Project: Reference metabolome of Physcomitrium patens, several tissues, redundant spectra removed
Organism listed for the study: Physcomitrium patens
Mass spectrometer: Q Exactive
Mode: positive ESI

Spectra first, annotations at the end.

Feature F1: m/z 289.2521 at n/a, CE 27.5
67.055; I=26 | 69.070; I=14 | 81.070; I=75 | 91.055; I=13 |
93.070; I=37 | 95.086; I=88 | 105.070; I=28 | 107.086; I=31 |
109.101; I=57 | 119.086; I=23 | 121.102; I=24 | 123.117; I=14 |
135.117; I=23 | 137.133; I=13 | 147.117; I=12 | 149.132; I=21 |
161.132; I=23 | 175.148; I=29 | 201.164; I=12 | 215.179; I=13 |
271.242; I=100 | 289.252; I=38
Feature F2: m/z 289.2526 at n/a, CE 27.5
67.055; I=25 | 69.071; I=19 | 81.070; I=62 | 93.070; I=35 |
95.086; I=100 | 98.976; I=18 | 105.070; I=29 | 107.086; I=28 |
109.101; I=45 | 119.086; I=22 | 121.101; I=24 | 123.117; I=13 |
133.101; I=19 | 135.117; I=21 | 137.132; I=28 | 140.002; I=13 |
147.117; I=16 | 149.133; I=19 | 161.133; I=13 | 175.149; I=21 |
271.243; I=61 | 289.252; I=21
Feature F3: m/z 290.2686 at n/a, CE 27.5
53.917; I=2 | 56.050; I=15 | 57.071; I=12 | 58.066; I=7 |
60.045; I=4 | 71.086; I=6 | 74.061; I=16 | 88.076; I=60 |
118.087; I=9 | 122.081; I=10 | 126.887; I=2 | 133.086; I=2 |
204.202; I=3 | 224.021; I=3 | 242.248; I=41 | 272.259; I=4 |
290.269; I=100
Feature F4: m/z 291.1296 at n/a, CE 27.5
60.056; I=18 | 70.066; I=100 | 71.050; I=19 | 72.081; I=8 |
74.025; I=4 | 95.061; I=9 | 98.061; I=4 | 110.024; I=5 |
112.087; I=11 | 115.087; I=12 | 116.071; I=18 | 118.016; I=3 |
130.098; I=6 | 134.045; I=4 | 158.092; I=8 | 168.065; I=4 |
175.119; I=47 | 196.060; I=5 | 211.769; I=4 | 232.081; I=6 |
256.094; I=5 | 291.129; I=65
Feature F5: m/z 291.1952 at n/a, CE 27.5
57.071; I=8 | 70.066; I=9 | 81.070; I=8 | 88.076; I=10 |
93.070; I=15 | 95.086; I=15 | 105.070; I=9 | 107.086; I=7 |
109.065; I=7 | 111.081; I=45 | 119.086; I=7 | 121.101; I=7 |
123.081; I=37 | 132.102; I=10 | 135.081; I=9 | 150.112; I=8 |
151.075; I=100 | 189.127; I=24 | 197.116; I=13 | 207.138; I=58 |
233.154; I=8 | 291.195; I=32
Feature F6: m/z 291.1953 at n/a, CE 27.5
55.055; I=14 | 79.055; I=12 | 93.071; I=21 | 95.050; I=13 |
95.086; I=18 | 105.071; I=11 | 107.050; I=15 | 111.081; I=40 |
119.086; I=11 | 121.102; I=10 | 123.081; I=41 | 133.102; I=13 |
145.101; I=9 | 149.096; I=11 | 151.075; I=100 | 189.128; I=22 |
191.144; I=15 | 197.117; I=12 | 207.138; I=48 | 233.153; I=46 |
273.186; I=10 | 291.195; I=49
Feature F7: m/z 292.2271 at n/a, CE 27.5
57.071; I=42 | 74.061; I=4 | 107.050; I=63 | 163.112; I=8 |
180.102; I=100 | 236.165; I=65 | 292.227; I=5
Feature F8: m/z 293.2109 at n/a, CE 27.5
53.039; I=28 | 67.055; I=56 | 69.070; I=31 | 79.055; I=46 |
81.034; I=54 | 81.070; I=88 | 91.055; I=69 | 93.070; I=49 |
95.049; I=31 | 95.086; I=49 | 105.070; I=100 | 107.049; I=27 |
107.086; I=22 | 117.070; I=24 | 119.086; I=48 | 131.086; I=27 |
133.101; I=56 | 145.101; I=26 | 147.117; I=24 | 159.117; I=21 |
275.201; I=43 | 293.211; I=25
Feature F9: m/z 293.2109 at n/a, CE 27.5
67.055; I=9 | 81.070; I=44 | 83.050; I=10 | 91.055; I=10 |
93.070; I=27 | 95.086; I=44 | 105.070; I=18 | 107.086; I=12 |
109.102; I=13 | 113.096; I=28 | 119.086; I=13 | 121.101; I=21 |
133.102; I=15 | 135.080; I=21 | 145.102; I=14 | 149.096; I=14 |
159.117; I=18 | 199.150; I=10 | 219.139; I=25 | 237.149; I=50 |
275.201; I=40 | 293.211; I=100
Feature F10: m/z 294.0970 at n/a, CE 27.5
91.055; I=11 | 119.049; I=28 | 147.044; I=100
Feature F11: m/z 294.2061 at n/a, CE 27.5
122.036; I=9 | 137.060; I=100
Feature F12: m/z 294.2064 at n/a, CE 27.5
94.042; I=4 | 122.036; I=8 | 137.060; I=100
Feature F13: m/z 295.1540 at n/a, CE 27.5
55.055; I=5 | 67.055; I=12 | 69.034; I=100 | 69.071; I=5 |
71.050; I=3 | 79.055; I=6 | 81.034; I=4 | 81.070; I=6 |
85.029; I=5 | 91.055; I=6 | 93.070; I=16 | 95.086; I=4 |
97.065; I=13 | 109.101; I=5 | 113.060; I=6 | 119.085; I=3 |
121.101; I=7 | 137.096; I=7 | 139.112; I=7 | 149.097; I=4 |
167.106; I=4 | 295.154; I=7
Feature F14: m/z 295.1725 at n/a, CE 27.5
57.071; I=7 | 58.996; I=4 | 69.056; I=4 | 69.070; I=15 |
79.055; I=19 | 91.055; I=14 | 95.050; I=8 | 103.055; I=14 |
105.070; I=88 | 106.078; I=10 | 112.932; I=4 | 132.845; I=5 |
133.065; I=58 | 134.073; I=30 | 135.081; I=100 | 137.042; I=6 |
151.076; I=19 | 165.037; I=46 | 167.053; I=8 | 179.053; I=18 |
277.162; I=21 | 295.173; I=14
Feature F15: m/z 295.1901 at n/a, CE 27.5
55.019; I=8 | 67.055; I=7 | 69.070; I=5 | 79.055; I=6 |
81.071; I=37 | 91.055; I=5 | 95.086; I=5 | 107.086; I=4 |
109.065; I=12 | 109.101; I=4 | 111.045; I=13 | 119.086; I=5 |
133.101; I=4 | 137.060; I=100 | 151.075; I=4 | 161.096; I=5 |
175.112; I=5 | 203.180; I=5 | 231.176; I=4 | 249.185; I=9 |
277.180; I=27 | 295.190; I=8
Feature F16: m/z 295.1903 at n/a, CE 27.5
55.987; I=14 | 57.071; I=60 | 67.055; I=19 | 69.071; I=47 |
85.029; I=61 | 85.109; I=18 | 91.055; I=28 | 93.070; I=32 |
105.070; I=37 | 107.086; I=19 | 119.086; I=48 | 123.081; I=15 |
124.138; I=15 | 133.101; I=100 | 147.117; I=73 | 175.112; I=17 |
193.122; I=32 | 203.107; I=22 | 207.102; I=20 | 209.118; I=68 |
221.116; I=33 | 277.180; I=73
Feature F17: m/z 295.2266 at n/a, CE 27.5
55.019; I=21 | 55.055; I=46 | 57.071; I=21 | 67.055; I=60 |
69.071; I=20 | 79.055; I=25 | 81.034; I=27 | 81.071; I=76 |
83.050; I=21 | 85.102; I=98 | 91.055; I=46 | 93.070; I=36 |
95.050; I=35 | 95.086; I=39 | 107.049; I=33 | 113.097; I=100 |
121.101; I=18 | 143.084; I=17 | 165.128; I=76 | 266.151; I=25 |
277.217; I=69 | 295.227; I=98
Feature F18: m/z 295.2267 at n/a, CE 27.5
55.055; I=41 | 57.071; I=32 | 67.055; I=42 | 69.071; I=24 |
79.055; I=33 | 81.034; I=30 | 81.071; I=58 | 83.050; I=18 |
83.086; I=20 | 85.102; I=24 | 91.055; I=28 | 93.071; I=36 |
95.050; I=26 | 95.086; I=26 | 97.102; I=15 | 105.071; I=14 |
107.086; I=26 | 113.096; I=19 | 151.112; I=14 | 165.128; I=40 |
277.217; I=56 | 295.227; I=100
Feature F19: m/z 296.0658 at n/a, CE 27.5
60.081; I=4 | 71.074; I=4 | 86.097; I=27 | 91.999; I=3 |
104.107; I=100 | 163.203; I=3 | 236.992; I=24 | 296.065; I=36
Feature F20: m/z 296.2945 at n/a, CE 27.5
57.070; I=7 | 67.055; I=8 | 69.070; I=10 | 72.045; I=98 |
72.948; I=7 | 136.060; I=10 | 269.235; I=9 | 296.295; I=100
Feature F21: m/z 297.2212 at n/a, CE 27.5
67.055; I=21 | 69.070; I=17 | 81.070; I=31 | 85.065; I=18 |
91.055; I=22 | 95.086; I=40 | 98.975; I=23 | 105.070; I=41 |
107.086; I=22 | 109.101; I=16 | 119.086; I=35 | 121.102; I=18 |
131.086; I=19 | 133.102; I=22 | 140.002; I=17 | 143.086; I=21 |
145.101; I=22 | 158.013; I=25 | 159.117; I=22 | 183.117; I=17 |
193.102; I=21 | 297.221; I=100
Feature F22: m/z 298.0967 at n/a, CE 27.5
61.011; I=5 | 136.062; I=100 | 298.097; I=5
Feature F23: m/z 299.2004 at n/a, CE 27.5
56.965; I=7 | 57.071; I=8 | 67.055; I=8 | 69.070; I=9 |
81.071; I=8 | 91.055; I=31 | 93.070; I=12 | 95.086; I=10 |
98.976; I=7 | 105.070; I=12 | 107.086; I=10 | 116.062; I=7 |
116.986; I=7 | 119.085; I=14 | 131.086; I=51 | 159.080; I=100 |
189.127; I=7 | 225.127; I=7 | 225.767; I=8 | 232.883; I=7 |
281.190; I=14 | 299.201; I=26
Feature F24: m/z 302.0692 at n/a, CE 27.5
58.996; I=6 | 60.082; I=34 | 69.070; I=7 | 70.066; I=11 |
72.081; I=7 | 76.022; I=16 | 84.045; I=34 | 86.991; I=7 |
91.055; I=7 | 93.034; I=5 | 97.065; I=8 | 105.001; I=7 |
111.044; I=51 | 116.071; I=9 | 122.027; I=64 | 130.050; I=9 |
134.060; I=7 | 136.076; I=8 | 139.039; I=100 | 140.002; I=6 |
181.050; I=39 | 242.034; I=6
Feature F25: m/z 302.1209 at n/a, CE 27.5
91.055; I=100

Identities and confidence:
F1 (289.2521): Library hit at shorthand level: FA 20:3 | C20H34O2 | [M+H-H2O]+. Class: fatty acid.
Assigned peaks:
289.252 = C20H33O+ precursor
271.242 = C20H31+
215.179 = C16H23+
201.164 = C15H21+
175.148 = C13H19+
161.132 = C12H17+
149.132 = C11H17+
147.117 = C11H15+
137.133 = C10H17+
135.117 = C10H15+
123.117 = C9H15+
121.102 = C9H13+
119.086 = C9H11+
109.101 = C8H13+
107.086 = C8H11+
105.070 = C8H9+
95.086 = C7H11+
93.070 = C7H9+
91.055 = C7H7+
81.070 = C6H9+
69.070 = C5H9+
67.055 = C5H7+
F2 (289.2526): The ion is C20H33O+. Estimated probability 1.00.
Assigned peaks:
289.252 = C20H33O+ precursor
271.243 = C20H31+
175.149 = C13H19+
161.133 = C12H17+
149.133 = C11H17+
147.117 = C11H15+
137.132 = C10H17+
135.117 = C10H15+
133.101 = C10H13+
123.117 = C9H15+
121.101 = C9H13+
119.086 = C9H11+
109.101 = C8H13+
107.086 = C8H11+
105.070 = C8H9+
95.086 = C7H11+
93.070 = C7H9+
81.070 = C6H9+
69.071 = C5H9+
67.055 = C5H7+
F3 (290.2686): The ion is C16H36NO3+. Class: Organonitrogen compounds.
Assigned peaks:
290.269 = C16H36NO3+ precursor
272.259 = C16H34NO2+
242.248 = C15H32NO+
122.081 = C4H12NO3+
118.087 = C5H12NO2+
88.076 = C4H10NO+
74.061 = C3H8NO+
71.086 = C5H11+
60.045 = C2H6NO+
58.066 = C3H8N+
57.071 = C4H9+
56.050 = C3H6N+
F4 (291.1296): Likely formula C10H18N4O6 ([M+H]+, ion C10H19N4O6+). Class: Carboxylic acids and derivatives.
Assigned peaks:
291.129 = C10H19N4O6+ precursor
256.094 = C10H14N3O5+
196.060 = C9H10NO4+
175.119 = C6H15N4O2+
158.092 = C6H12N3O2+
134.045 = C4H8NO4+
130.098 = C5H12N3O+
116.071 = C5H10NO2+
115.087 = C5H11N2O+
112.087 = C5H10N3+
110.024 = C5H4NO2+
95.061 = C5H7N2+
72.081 = C4H10N+
71.050 = C4H7O+
70.066 = C4H8N+
F5 (291.1952): The ion is C18H27O3+. Estimated probability 0.99.
Assigned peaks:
291.195 = C18H27O3+ precursor
233.154 = C15H21O2+
207.138 = C13H19O2+
189.127 = C13H17O+
151.075 = C9H11O2+
135.081 = C9H11O+
123.081 = C8H11O+
121.101 = C9H13+
119.086 = C9H11+
111.081 = C7H11O+
109.065 = C7H9O+
107.086 = C8H11+
105.070 = C8H9+
95.086 = C7H11+
93.070 = C7H9+
81.070 = C6H9+
57.071 = C4H9+
F6 (291.1953): The ion is C18H27O3+.
Assigned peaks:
291.195 = C18H27O3+ precursor
273.186 = C18H25O2+
233.153 = C15H21O2+
207.138 = C13H19O2+
197.117 = C11H17O3+
191.144 = C13H19O+
189.128 = C13H17O+
151.075 = C9H11O2+
149.096 = C10H13O+
145.101 = C11H13+
133.102 = C10H13+
123.081 = C8H11O+
121.102 = C9H13+
119.086 = C9H11+
111.081 = C7H11O+
107.050 = C7H7O+
105.071 = C8H9+
95.086 = C7H11+
95.050 = C6H7O+
93.071 = C7H9+
79.055 = C6H7+
55.055 = C4H7+
F7 (292.2271): Likely formula C18H29NO2 ([M+H]+, ion C18H30NO2+). Estimated probability 0.97.
Assigned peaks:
292.227 = C18H30NO2+ precursor
236.165 = C14H22NO2+
180.102 = C10H14NO2+
163.112 = C11H15O+
107.050 = C7H7O+
74.061 = C3H8NO+
57.071 = C4H9+
Candidates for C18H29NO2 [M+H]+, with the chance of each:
3-(3,5-ditert-butyl-4-hydroxyphenyl)-2-methylpropanamide, CC(Cc1cc(C(C)(C)C)c(O)c(C(C)(C)C)c1)C(N)=O, p=13%
none of these, p=87%
F8 (293.2109): The ion is C18H29O3+. Estimated probability 1.00.
Assigned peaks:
293.211 = C18H29O3+ precursor
275.201 = C18H27O2+
159.117 = C12H15+
147.117 = C11H15+
145.101 = C11H13+
133.101 = C10H13+
131.086 = C10H11+
119.086 = C9H11+
117.070 = C9H9+
107.086 = C8H11+
107.049 = C7H7O+
105.070 = C8H9+
95.086 = C7H11+
95.049 = C6H7O+
93.070 = C7H9+
91.055 = C7H7+
81.070 = C6H9+
81.034 = C5H5O+
79.055 = C6H7+
69.070 = C5H9+
67.055 = C5H7+
53.039 = C4H5+
F9 (293.2109): The ion is C18H29O3+. Estimated probability 0.99.
Assigned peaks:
293.211 = C18H29O3+ precursor
275.201 = C18H27O2+
237.149 = C14H21O3+
219.139 = C14H19O2+
159.117 = C12H15+
149.096 = C10H13O+
145.102 = C11H13+
135.080 = C9H11O+
133.102 = C10H13+
121.101 = C9H13+
119.086 = C9H11+
113.096 = C7H13O+
109.102 = C8H13+
107.086 = C8H11+
105.070 = C8H9+
95.086 = C7H11+
93.070 = C7H9+
91.055 = C7H7+
83.050 = C5H7O+
81.070 = C6H9+
67.055 = C5H7+
F10 (294.0970): The ion is C14H16NO6+. Class: Cinnamic acids and derivatives.
Assigned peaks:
147.044 = C9H7O2+
119.049 = C8H7O+
91.055 = C7H7+
F11 (294.2061): The ion is C17H28NO3+. Class: Phenols. Estimated probability 1.00.
Assigned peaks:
137.060 = C8H9O2+
F12 (294.2064): The ion is C17H28NO3+. Class: Phenols.
Assigned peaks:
137.060 = C8H9O2+
F13 (295.1540): The ion is C16H23O5+.
Assigned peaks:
295.154 = C16H23O5+ precursor
139.112 = C9H15O+
137.096 = C9H13O+
121.101 = C9H13+
113.060 = C6H9O2+
109.101 = C8H13+
97.065 = C6H9O+
93.070 = C7H9+
91.055 = C7H7+
85.029 = C4H5O2+
81.070 = C6H9+
79.055 = C6H7+
69.071 = C5H9+
69.034 = C4H5O+
67.055 = C5H7+
55.055 = C4H7+
F14 (295.1725): Tentative composition C17H27O2S+. Estimated probability 0.79.
Assigned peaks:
295.173 = C17H27O2S+ precursor
277.162 = C17H25OS+
179.053 = C10H11OS+
167.053 = C9H11OS+
165.037 = C9H9OS+
151.076 = C9H11O2+
137.042 = C8H9S+
135.081 = C9H11O+
134.073 = C9H10O+•
133.065 = C9H9O+
105.070 = C8H9+
103.055 = C8H7+
95.050 = C6H7O+
91.055 = C7H7+
79.055 = C6H7+
69.070 = C5H9+
57.071 = C4H9+
F15 (295.1901): Likely formula C17H26O4 ([M+H]+, ion C17H27O4+).
Assigned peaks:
295.190 = C17H27O4+ precursor
277.180 = C17H25O3+
249.185 = C16H25O2+
203.180 = C15H23+
175.112 = C12H15O+
161.096 = C11H13O+
137.060 = C8H9O2+
133.101 = C10H13+
119.086 = C9H11+
111.045 = C6H7O2+
109.101 = C8H13+
109.065 = C7H9O+
95.086 = C7H11+
91.055 = C7H7+
81.071 = C6H9+
79.055 = C6H7+
69.070 = C5H9+
67.055 = C5H7+
55.019 = C3H3O+
F16 (295.1903): Likely formula C17H26O4 ([M+H]+, ion C17H27O4+). Estimated probability 0.94.
Assigned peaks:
277.180 = C17H25O3+
209.118 = C12H17O3+
207.102 = C12H15O3+
193.122 = C12H17O2+
175.112 = C12H15O+
147.117 = C11H15+
133.101 = C10H13+
123.081 = C8H11O+
119.086 = C9H11+
107.086 = C8H11+
105.070 = C8H9+
93.070 = C7H9+
91.055 = C7H7+
85.029 = C4H5O2+
69.071 = C5H9+
67.055 = C5H7+
57.071 = C4H9+
Candidates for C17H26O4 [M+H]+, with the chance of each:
CC(C)C1C(=O)OC2OC3(C)CCC4C(C)CCC1C24O3, p=9%
CCCC1C(=O)OC2OC3(C)CCC4C(C)CCC1C24O3, p=8%
CC(C)COC(=O)C1C2OC(=O)C3C2CC1(C)C3C(C)C, p=5%
CC(C)CC12CCC3C(C)CCC4CC(=O)OC(O1)C43O2, p=4%
none of these, p=74%
F17 (295.2266): The ion is C18H31O3+. Estimated probability 1.00.
Assigned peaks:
295.227 = C18H31O3+ precursor
277.217 = C18H29O2+
165.128 = C11H17O+
121.101 = C9H13+
113.097 = C7H13O+
107.049 = C7H7O+
95.086 = C7H11+
95.050 = C6H7O+
93.070 = C7H9+
91.055 = C7H7+
85.102 = C6H13+
83.050 = C5H7O+
81.071 = C6H9+
81.034 = C5H5O+
79.055 = C6H7+
69.071 = C5H9+
67.055 = C5H7+
57.071 = C4H9+
55.055 = C4H7+
55.019 = C3H3O+
F18 (295.2267): Likely formula C18H30O3 ([M+H]+, ion C18H31O3+).
Assigned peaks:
295.227 = C18H31O3+ precursor
277.217 = C18H29O2+
165.128 = C11H17O+
151.112 = C10H15O+
113.096 = C7H13O+
107.086 = C8H11+
105.071 = C8H9+
97.102 = C7H13+
95.086 = C7H11+
95.050 = C6H7O+
93.071 = C7H9+
91.055 = C7H7+
85.102 = C6H13+
83.086 = C6H11+
83.050 = C5H7O+
81.071 = C6H9+
81.034 = C5H5O+
79.055 = C6H7+
69.071 = C5H9+
67.055 = C5H7+
57.071 = C4H9+
55.055 = C4H7+
F19 (296.0658): Best structure, with high confidence: Glycero-3-phosphocholine, C[N+](C)(C)CCOP(=O)([O-])OCC(O)CO (C8H20NO6P, [M+K]+). Class: Glycerophospholipids.
Assigned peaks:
296.065 = C8H20KNO6P+ precursor
236.992 = C5H11KO6P+ from *CCOP(=O)([O-])OCC(O)CO
104.107 = C5H14NO+ choline
86.097 = C5H12N+
60.081 = C3H10N+ protonated trimethylamine
Candidates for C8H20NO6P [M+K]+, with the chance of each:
Glycero-3-phosphocholine, C[N+](C)(C)CCOP(=O)([O-])OCC(O)CO, p=95%
none of these, p=5%
F20 (296.2945): Likely formula C19H37NO ([M+H]+, ion C19H38NO+). Estimated probability 0.94.
Assigned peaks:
296.295 = C19H38NO+ precursor
72.045 = C3H6NO+
69.070 = C5H9+
67.055 = C5H7+
57.070 = C4H9+
F21 (297.2212): The ion is C21H29O+. Class: Steroids and steroid derivatives.
Assigned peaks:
297.221 = C21H29O+ precursor
183.117 = C14H15+
159.117 = C12H15+
145.101 = C11H13+
143.086 = C11H11+
133.102 = C10H13+
131.086 = C10H11+
121.102 = C9H13+
119.086 = C9H11+
109.101 = C8H13+
107.086 = C8H11+
105.070 = C8H9+
95.086 = C7H11+
91.055 = C7H7+
85.065 = C5H9O+
81.070 = C6H9+
69.070 = C5H9+
67.055 = C5H7+
Candidates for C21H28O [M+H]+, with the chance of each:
CC(=O)C1CCC2C3=CC=C4C=CCCC4(C)C3CCC12C, p=12%
none of these, p=88%
F22 (298.0967): Best structure, with high confidence: 5'-methylthioadenosine, CSCC1OC(n2cnc3c(N)ncnc32)C(O)C1O (C11H15N5O3S, [M+H]+). Class: 5'-deoxyribonucleosides.
Assigned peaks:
298.097 = C11H16N5O3S+ precursor
136.062 = C5H6N5+ protonated adenine
61.011 = C2H5S+
Candidates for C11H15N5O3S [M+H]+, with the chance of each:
5'-methylthioadenosine, CSCC1OC(n2cnc3c(N)ncnc32)C(O)C1O, p=96%
none of these, p=4%
F23 (299.2004): The ion is C20H27O2+.
Assigned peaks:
299.201 = C20H27O2+ precursor
281.190 = C20H25O+
159.080 = C11H11O+
131.086 = C10H11+
119.085 = C9H11+
107.086 = C8H11+
105.070 = C8H9+
95.086 = C7H11+
93.070 = C7H9+
91.055 = C7H7+
81.071 = C6H9+
69.070 = C5H9+
67.055 = C5H7+
57.071 = C4H9+
F24 (302.0692): Likely formula C12H15NO6S ([M+H]+, ion C12H16NO6S+). Class: Carboxylic acids and derivatives. Estimated probability 0.99.
Assigned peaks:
181.050 = C9H9O4+
140.002 = C2H6NO4S+
139.039 = C7H7O3+
136.076 = C8H10NO+
134.060 = C8H8NO+
130.050 = C5H8NO3+
122.027 = C3H8NO2S+
116.071 = C5H10NO2+
111.044 = C6H7O2+
105.001 = C3H5O2S+
97.065 = C6H9O+
93.034 = C6H5O+
91.055 = C7H7+
86.991 = C3H3OS+
84.045 = C4H6NO+
76.022 = C2H6NS+
72.081 = C4H10N+
70.066 = C4H8N+
69.070 = C5H9+
60.082 = C3H10N+
58.996 = C2H3S+
Candidates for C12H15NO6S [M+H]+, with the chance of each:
NC(CSC(CC(=O)O)c1ccc(O)c(O)c1)C(=O)O (in silico), p=13%
O=C(O)C(CS)NC(Cc1ccc(O)c(O)c1)C(=O)O (in silico), p=9%
none of these, p=78%
F25 (302.1209): The ion is C17H20NO2S+. Estimated probability 0.99.
Assigned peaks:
91.055 = C7H7+
